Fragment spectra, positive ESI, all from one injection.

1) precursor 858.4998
	133.1006: 19 = C10H13+
	139.0746: 24 = C8H11O2+
	145.1005: 14 = C11H13+
	147.1160: 13 = C11H15+
	149.0958: 15 = C10H13O+
	161.0953: 13 = C11H13O+
	165.0901: 20 = C10H13O2+
	167.1059: 19 = C10H15O2+
	169.0852: 13 = C9H13O3+
	169.1222: 18 = C10H17O2+
	177.0904: 13 = C11H13O2+
	183.1005: 15 = C10H15O3+
	184.0724: 39 = C9H12O4+•
	191.1064: 14 = C12H15O2+
	195.1012: 55 = C11H15O3+
	209.1166: 21 = C12H17O3+
	213.1113: 100 = C11H17O4+
	239.1418: 14 = C17H19O+
	257.1534: 22 = C17H21O2+
	259.1677: 14 = C17H23O2+
	293.1383: 18
	335.1483: 19 = C18H23O6+
ID: The ion is best explained as C47H72NO13+. It comes off at 10.6 min.

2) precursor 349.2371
	125.0955: 3
	135.1163: 5 = C10H15+
	153.1268: 5 = C10H17O+ (C11H16O3 lost)
	163.0749: 3
	175.1111: 3
	191.1062: 4 = C12H15O2+ (C9H18O2 lost)
	203.1270: 3
	231.1581: 4
	261.1840: 100 = C17H25O2+ (C4H8O2 lost)
	289.2156: 5 = C19H29O2+ (C2H4O2 lost)
	293.2103: 4 = C18H29O3+ (C3H4O lost)
	317.2104: 34 = C20H29O3+ (CH4O lost)
	317.2450: 3
ID: Ion C21H33O4+, likely [M+H]+ of C21H32O4; structure open. It comes off at 10.6 min.

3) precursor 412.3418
	58.9759: 2
	81.0692: 4 = C6H9+
	83.0849: 4 = C6H11+
	85.0277: 2
	95.0849: 4
	104.0700: 100 = C4H10NO2+
	109.1004: 6 = C8H13+
	123.1156: 4 = C9H15+
	147.1156: 3
	152.0249: 2
	163.1256: 2
	250.0916: 2
	274.0681: 4
	292.8856: 2
	376.1302: 2
	380.1832: 7
	394.2027: 4
	394.2793: 4
	394.3293: 32 = C24H44NO3+ (H2O lost)
	398.8705: 3
	399.0193: 2
	407.9966: 5
ID: The ion is C24H46NO4+. It comes off at 9.0 min.

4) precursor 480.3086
	62.0597: 3
	83.0848: 2
	86.0959: 4
	88.0388: 6 = C3H6NO2+
	95.0847: 4 = C7H11+
	109.1005: 2
	135.1157: 4
	155.0101: 6 = C3H8O5P+
	168.0777: 11 = C5H15NO3P+
	197.1907: 2
	265.2512: 4 = C18H33O+
	308.2941: 6 = C20H38NO+ (C3H9O6P lost)
	339.2882: 100 = C21H39O3+ (C2H8NO4P lost)
	399.3045: 4
	400.3069: 3
	420.2489: 3
ID: Fragments are those of a lysophosphatidylethanolamine. Mass fits LPE 18:1, C23H46NO7P, as [M+H]+. It comes off at 9.4 min.

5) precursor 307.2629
	81.0696: 25 = C6H9+
	83.0850: 23 = C6H11+
	95.0851: 54 = C7H11+
	107.0852: 24 = C8H11+
	109.1008: 49 = C8H13+ (C12H22O2 lost)
	121.1009: 34 = C9H13+ (C11H22O2 lost)
	123.1163: 39 = C9H15+ (C11H20O2 lost)
	135.1164: 38 = C10H15+ (C10H20O2 lost)
	149.1321: 30 = C11H17+ (C9H18O2 lost)
	151.1475: 25 = C11H19+ (C9H16O2 lost)
	159.1169: 23 = C12H15+ (C8H20O2 lost)
	163.1108: 30 = C11H15O+ (C9H20O lost)
	163.1476: 35 = C12H19+ (C8H16O2 lost)
	177.1274: 27 = C12H17O+ (C8H18O lost)
	185.1356: 24
	191.1780: 22 = C14H23+ (C6H12O2 lost)
	207.2104: 67 = C15H27+ (C5H8O2 lost)
	261.2571: 100 = C19H33+ (CH2O2 lost)
	271.2419: 28
	275.2002: 26
	289.1805: 28
	289.2523: 83 = C20H33O+ (H2O lost)
ID: The ion is C20H35O2+. It comes off at 9.4 min.

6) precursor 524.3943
	180.1382: 1 = C11H18NO+
	210.1485: 4 = C12H20NO2+
	240.1590: 1 = C13H22NO3+
	488.3749: 1
	506.3831: 11 = C30H52NO5+ (H2O lost)
	507.3859: 3
	524.3932: 100 = C30H54NO6+ (precursor)
ID: The ion is C30H54NO6+. It comes off at 8.7 min.

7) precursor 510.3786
	196.1282: 3
	226.1389: 1
	474.3560: 1 = C29H48NO4+ (2 H2O lost)
	492.3670: 15 = C29H50NO5+ (H2O lost)
	493.3704: 4
	510.3773: 100 = C29H52NO6+ (precursor)
ID: The ion is C29H52NO6+. It comes off at 8.7 min.
Ranked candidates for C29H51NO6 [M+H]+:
0.11 CCCCCCCCCCCCCCCCCC1(C)OC(=O)C(CN2C(=O)CCC2C(=O)OC)C1O
0.07 CCCCCCCC(O)CCCCCCC(C(=O)O)C(O)CCC1(O)CC(CC2=CCN=C2)CC1O
0.82 something else

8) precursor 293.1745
	85.0639: 4
	95.0845: 2
	109.1000: 3
	121.1000: 2
	123.0797: 3
	133.1003: 2
	135.0795: 2
	147.1156: 2
	149.0949: 2
	177.0903: 2
	201.1262: 2
	215.1420: 3
	219.1369: 100 = C14H19O2+ (C3H6O2 lost)
	233.1160: 3
	233.1518: 7 = C15H21O2+ (C2H4O2 lost)
	251.1413: 3
	261.1473: 8 = C16H21O3+ (CH4O lost)
	261.1841: 3
	265.1581: 4
	273.0319: 2
	275.1628: 2
	275.2002: 4
ID: The ion is C17H25O4+. It comes off at 9.4 min.

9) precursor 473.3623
	95.0850: 4 = C7H11+
	97.1007: 5 = C7H13+
	107.0852: 5 = C8H11+
	109.1007: 6 = C8H13+
	121.1010: 6 = C9H13+
	123.1162: 4 = C9H15+
	135.1165: 5 = C10H15+
	203.1064: 5 = C13H15O2+
	205.1950: 5 = C15H25+
	221.1161: 5 = C13H17O3+
	223.1308: 4
	233.1538: 4
	239.1264: 4 = C13H19O4+
	247.1666: 4
	259.1696: 5
	275.1616: 4
	277.1788: 37 = C17H25O3+ (C13H24O lost)
	282.2781: 26
	315.1945: 5 = C20H27O3+ (C10H22O lost)
	437.3446: 7
	455.3554: 13
	473.3620: 100 = C30H49O4+ (precursor)
ID: The ion is C30H49O4+. It comes off at 9.3 min.

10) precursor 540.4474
	57.0695: 7 = C4H9+
	71.0852: 16 = C5H11+
	73.0644: 4 = C4H9O+
	83.0852: 3
	85.1007: 16 = C6H13+
	87.0436: 5 = C4H7O2+
	89.0593: 99
	97.1007: 4 = C7H13+
	99.1163: 2
	107.0698: 8 = C4H11O3+
	111.1164: 4 = C8H15+
	117.0905: 5 = C6H13O2+
	130.0859: 6
	133.0855: 100
	177.1117: 24
	195.1224: 3
	221.1377: 2
	239.1475: 4
	283.1751: 4
	285.2789: 2
	327.2010: 8 = C14H31O8+
	339.2518: 6
ID: Ion C28H62NO8+, likely [M+NH4]+ of C28H58O8; structure open. Class: Organooxygen compounds. It comes off at 10.7 min.
Ranked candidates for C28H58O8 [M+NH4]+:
0.52 CCCCCCCCCCCCCCOCCOCCOCCOCCOCCOCCOCCO
0.48 something else

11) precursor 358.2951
	81.0695: 3 = C6H9+
	83.0852: 3 = C6H11+
	90.0545: 100 = C3H8NO2+
	95.0851: 4 = C7H11+
	97.1006: 4 = C7H13+
	109.1005: 3 = C8H13+
	111.1163: 3 = C8H15+
	121.1008: 5 = C9H13+
	135.1162: 5 = C10H15+
	149.1316: 2 = C11H17+
	233.2256: 6 = C17H29+ (C3H11NO4 lost)
	251.2358: 3 = C17H31O+ (C3H9NO3 lost)
	280.2628: 9 = C18H34NO+ (C2H6O3 lost)
	340.2836: 15 = C20H38NO3+ (H2O lost)
ID: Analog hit: 2-(3-hydroxyheptadecanamido)acetic acid | CCCCCCCCCCCCCCC(O)CC(=O)NCC(=O)O | [M+H]+ | delta +14.0157 | +CH2. 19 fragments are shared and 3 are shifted. So [M+H]+ of C20H39NO4. Likely change: one more CH2 (methylated form or homolog). The scaffold is a hypothesis. It comes off at 10.2 min.

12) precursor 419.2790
	97.1007: 2 = C7H13+
	125.0957: 3 = C8H13O+
	137.0958: 1
	139.1114: 1
	151.1114: 1
	153.1268: 1
	155.0102: 2
	155.1427: 1
	181.1219: 21 = C11H17O2+
	182.1252: 2
	191.1063: 1
	193.1582: 1
	209.1168: 37 = C12H17O3+
	210.1201: 4
	211.1687: 4 = C13H23O2+
	221.1531: 2 = C14H21O2+ (C11H18O3 lost)
	239.1638: 1
	265.1430: 2 = C15H21O4+ (C10H18O lost)
	295.1898: 1
	321.1690: 9 = C18H25O5+ (C7H14 lost)
	322.1722: 2
	419.2784: 100 = C25H39O5+ (precursor)
ID: The ion is C25H39O5+. Class: Prenol lipids. It comes off at 9.1 min.

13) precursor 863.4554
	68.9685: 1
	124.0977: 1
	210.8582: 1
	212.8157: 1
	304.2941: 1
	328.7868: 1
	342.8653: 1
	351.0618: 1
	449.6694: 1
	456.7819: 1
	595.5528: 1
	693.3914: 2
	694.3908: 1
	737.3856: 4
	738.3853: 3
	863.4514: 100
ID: Not annotated. It comes off at 10.5 min.

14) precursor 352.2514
	69.9384: 2
	81.0692: 4 = C6H9+
	81.9967: 2
	95.0847: 6 = C7H11+
	109.1003: 7 = C8H13+
	110.1027: 4
	123.1161: 5 = C9H15+
	124.0058: 29 = C2H6NO3S+
	175.8714: 2
	227.1369: 2
	243.2897: 2
	252.2673: 12 = C17H34N+ (H4O4S lost)
	260.2089: 3
	320.1899: 2
	334.1494: 3
	334.2403: 100 = C17H36NO3S+ (H2O lost)
ID: Ion C17H38NO4S+, likely [M+H]+ of C17H37NO4S; structure open. Class: Organic sulfonic acids and derivatives. It comes off at 8.8 min.
Ranked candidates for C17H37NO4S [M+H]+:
0.30 Capnine, CC(C)CCCCCCCCCCCC(O)C(N)CS(=O)(=O)O
0.08 CCCCCCCCCCCCCCC(O)C(N)CS(=O)(=O)O (in silico)
0.62 something else

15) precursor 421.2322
	81.0696: 3 = C6H9+
	95.0850: 4 = C7H11+
	97.1009: 3 = C7H13+
	107.0854: 3 = C8H11+
	109.1005: 4 = C8H13+
	119.0852: 3 = C9H11+
	121.1010: 3
	123.1166: 4 = C9H15+
	133.1010: 3 = C10H13+
	146.9812: 29 = C2H5NaO4P+
	147.1167: 3 = C11H15+
	203.0437: 10 = C6H13NaO4P+
	215.1430: 3 = C15H19O+
	221.0545: 13 = C6H15NaO5P+
	227.1429: 3
	227.1991: 4 = C14H27O2+ (C4H12NaO5P lost)
	321.1425: 65 = C12H27NaO6P+ (C6H12O lost)
	341.2660: 5
	376.2575: 6
	403.2593: 6
	403.2996: 4
	421.2296: 100 = C18H39NaO7P+ (precursor)
ID: Tri(butoxyethyl)phosphate, CCCCOCCOP(=O)(OCCOCCCC)OCCOCCCC or a close isomer (C18H39O7P, [M+Na]+). Class: Organic phosphoric acids and derivatives. It comes off at 9.6 min.
Ranked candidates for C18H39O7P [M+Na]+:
0.44 Tri(butoxyethyl)phosphate, CCCCOCCOP(=O)(OCCOCCCC)OCCOCCCC
0.14 tris(6-hydroxyhexyl) phosphate, O=P(OCCCCCCO)(OCCCCCCO)OCCCCCCO
0.08 tris[2-(2-methylpropoxy)ethyl] phosphate, CC(C)COCCOP(=O)(OCCOCC(C)C)OCCOCC(C)C
0.34 something else

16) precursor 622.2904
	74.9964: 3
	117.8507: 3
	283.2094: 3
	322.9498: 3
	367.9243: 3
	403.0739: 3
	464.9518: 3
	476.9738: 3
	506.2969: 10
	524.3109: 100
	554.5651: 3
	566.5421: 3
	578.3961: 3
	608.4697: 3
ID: Unknown. It comes off at 9.3 min.

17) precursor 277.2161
	81.0694: 3 = C6H9+ (C12H20O2 lost)
	93.0693: 2 = C7H9+ (C11H20O2 lost)
	95.0850: 4 = C7H11+ (C11H18O2 lost)
	107.0850: 5 = C8H11+ (C10H18O2 lost)
	109.1005: 3 = C8H13+ (C10H16O2 lost)
	121.1007: 18 = C9H13+ (C9H16O2 lost)
	133.1007: 2 = C10H13+ (C8H16O2 lost)
	135.1163: 17 = C10H15+ (C8H14O2 lost)
	147.1162: 3 = C11H15+ (C7H14O2 lost)
	149.1319: 9 = C11H17+ (C7H12O2 lost)
	151.1112: 3 = C10H15O+ (C8H14O lost)
	159.1162: 2 = C12H15+ (C6H14O2 lost)
	161.1319: 2 = C12H17+ (C6H12O2 lost)
	163.1112: 2 = C11H15O+ (C7H14O lost)
	165.1266: 2 = C11H17O+ (C7H12O lost)
	177.1270: 2 = C12H17O+ (C6H12O lost)
	181.1217: 2 = C11H17O2+ (C7H12 lost)
	195.1372: 4 = C12H19O2+ (C6H10 lost)
	241.1942: 3 = C18H25+ (2 H2O lost)
	249.2204: 3 = C17H29O+ (CO lost)
	259.2047: 9 = C18H27O+ (H2O lost)
	277.2154: 100 = C18H29O2+ (precursor)
ID: The ion is C18H29O2+. Class: Fatty Acyls. It comes off at 9.7 min.

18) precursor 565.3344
	253.1030: 1 = C11H18NaO5+
	303.1909: 1 = C17H28NaO3+
	335.2181: 27 = C18H32NaO4+
	336.2214: 3
	443.2749: 1
	447.2333: 1
	475.3011: 11 = C26H44NaO6+ (C3H6O3 lost)
	476.3041: 2
	533.3067: 3 = C28H46NaO8+ (CH4O lost)
	534.3086: 1
	565.3328: 100 = C29H50NaO9+ (precursor)
ID: Ion C29H50NaO9+, likely [M+Na]+ of C29H50O9; structure open. It comes off at 9.9 min.

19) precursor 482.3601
	86.0960: 5 = C5H12N+
	104.1065: 100 = C5H14NO+
	105.1097: 6
	124.9995: 4 = C2H6O4P+
	184.0729: 23 = C5H15NO4P+
	482.3596: 18 = C24H53NO6P+ (precursor)
ID: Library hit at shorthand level: LPC O-16:0 | C24H52NO6P | [M+H]+. Compound class: ether lysophosphatidylcholine. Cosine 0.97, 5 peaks. It comes off at 9.5 min.

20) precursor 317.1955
	83.0487: 3
	83.0850: 4
	97.0642: 6 = C6H9O+
	97.1006: 20 = C7H13+
	101.0592: 8 = C5H9O2+
	107.0848: 4
	111.0435: 35 = C6H7O2+
	115.0748: 45 = C6H11O2+
	125.0955: 49 = C8H13O+ (C8H16O5 lost)
	129.0541: 100 = C6H9O3+ (C10H20O3 lost)
	143.0697: 45 = C7H11O3+ (C9H18O3 lost)
	143.1063: 5 = C8H15O2+ (C8H14O4 lost)
	147.0647: 16 = C6H11O4+ (C10H18O2 lost)
	157.1217: 23 = C9H17O2+ (C7H12O4 lost)
	161.0802: 54 = C7H13O4+ (C9H16O2 lost)
	215.1080: 3
	216.1122: 5
	243.1367: 3
	253.1410: 4
	257.1526: 4
	285.1140: 3
	299.1995: 6
ID: Ion C16H29O6+, likely [M+H]+ of C16H28O6; structure open. Class: Fatty Acyls. It comes off at 8.9 min.

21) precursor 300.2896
	57.0696: 5 = C4H9+
	62.0597: 100 = C2H8NO+
	71.0851: 9 = C5H11+
	81.0690: 4 = C6H9+
	83.0849: 5 = C6H11+
	85.1007: 7 = C6H13+
	95.0851: 9 = C7H11+
	97.1005: 6 = C7H13+
	109.1006: 7 = C8H13+ (C10H25NO2 lost)
	123.1159: 3 = C9H15+ (C9H23NO2 lost)
	239.2349: 6
	282.2781: 21 = C18H36NO+ (H2O lost)
	283.2623: 70 = C18H35O2+ (NH3 lost)
	285.1605: 2
	287.9976: 4
	289.0001: 4
	300.2889: 47 = C18H38NO2+ (precursor)
ID: Palmitoylethanolamide, C18H37NO2, [M+H]+, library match (level 2). SMILES CCCCCCCCCCCCCCCC(=O)NCCO In shorthand, NAE 16:0. Chain, branch and double-bond positions are not determined. Belongs to Organic acids and derivatives / Carboximidic acids and derivatives. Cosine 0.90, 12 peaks. It comes off at 10.2 min.

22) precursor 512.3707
	86.0960: 5 = C5H12N+
	104.1065: 100 = C5H14NO+
	124.9996: 3
	181.0259: 2
	184.0727: 24 = C5H15NO4P+
	185.1526: 5 = C11H21O2+
	512.3708: 23 = C25H55NO7P+ (precursor)
ID: The ion is C25H55NO7P+. Class: Glycerophospholipids. It comes off at 9.3 min.

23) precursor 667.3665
	125.0955: 3
	184.0727: 10 = C9H12O4+•
	203.1269: 5 = C10H19O4+
	225.1089: 17 = C10H18NaO4+
	443.2643: 7
	451.2283: 2
	465.2444: 100 = C23H38NaO8+
	466.2470: 3
	479.2570: 4
	539.2994: 2
	667.3619: 40 = C33H56NaO12+ (precursor)
ID: Ion C33H56NaO12+, likely [M+Na]+ of C33H56O12; structure open. Class: Glycerolipids. It comes off at 10.3 min.
Ranked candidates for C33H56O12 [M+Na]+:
0.18 COC(=O)CCCCCCCC(=O)OCC(COC(=O)CCCCCCCC(=O)OC)OC(=O)CCCCCCCC(=O)OC (in silico)
0.82 something else

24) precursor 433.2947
	81.0693: 7 = C6H9+
	83.0486: 13 = C5H7O+
	95.0850: 10 = C7H11+
	107.0849: 6 = C8H11+
	109.1006: 7 = C8H13+
	119.0854: 6 = C9H11+
	121.1008: 9 = C9H13+
	123.0797: 5 = C8H11O+
	125.0593: 11 = C7H9O2+
	133.1011: 6 = C10H13+
	135.1166: 11 = C10H15+
	137.0952: 6 = C9H13O+
	143.0698: 100 = C7H11O3+
	145.1007: 6 = C11H13+
	147.1164: 6 = C11H15+
	161.1321: 6 = C12H17+
	175.1479: 9 = C13H19+
	177.1265: 5 = C12H17O+
	199.1477: 5 = C15H19+
	263.1412: 5
	291.2313: 5 = C19H31O2+ (C7H10O3 lost)
	415.2668: 6
ID: The ion is C26H41O5+. It comes off at 10.0 min.

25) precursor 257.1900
	95.0850: 2 = C7H11+ (C11H14O lost)
	123.0799: 5 = C8H11O+ (C10H14 lost)
	131.0851: 2 = C10H11+ (C8H14O lost)
	133.1008: 2 = C10H13+ (C8H12O lost)
	135.1163: 11 = C10H15+ (C8H10O lost)
	137.0956: 2 = C9H13O+ (C9H12 lost)
	145.1006: 2 = C11H13+ (C7H12O lost)
	159.1164: 2 = C12H15+ (C6H10O lost)
	161.1320: 4 = C12H17+ (C6H8O lost)
	171.1163: 5 = C13H15+ (C5H10O lost)
	173.0958: 2 = C12H13O+ (C6H12 lost)
	173.1319: 17 = C13H17+ (C5H8O lost)
	187.1113: 2 = C13H15O+ (C5H10 lost)
	187.1474: 4 = C14H19+ (C4H6O lost)
	199.1474: 2 = C15H19+ (C3H6O lost)
	201.1268: 4 = C14H17O+ (C4H8 lost)
	201.1629: 2 = C15H21+ (C3H4O lost)
	215.1423: 2 = C15H19O+ (C3H6 lost)
	215.1787: 9 = C16H23+ (C2H2O lost)
	229.1943: 6 = C17H25+ (CO lost)
	239.1785: 4 = C18H23+ (H2O lost)
	257.1891: 100 = C18H25O+ (precursor)
ID: The ion is C18H25O+. It comes off at 9.9 min.

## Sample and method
Source given for the study: environmental samples
Instrument: LTQ Orbitrap Elite
Study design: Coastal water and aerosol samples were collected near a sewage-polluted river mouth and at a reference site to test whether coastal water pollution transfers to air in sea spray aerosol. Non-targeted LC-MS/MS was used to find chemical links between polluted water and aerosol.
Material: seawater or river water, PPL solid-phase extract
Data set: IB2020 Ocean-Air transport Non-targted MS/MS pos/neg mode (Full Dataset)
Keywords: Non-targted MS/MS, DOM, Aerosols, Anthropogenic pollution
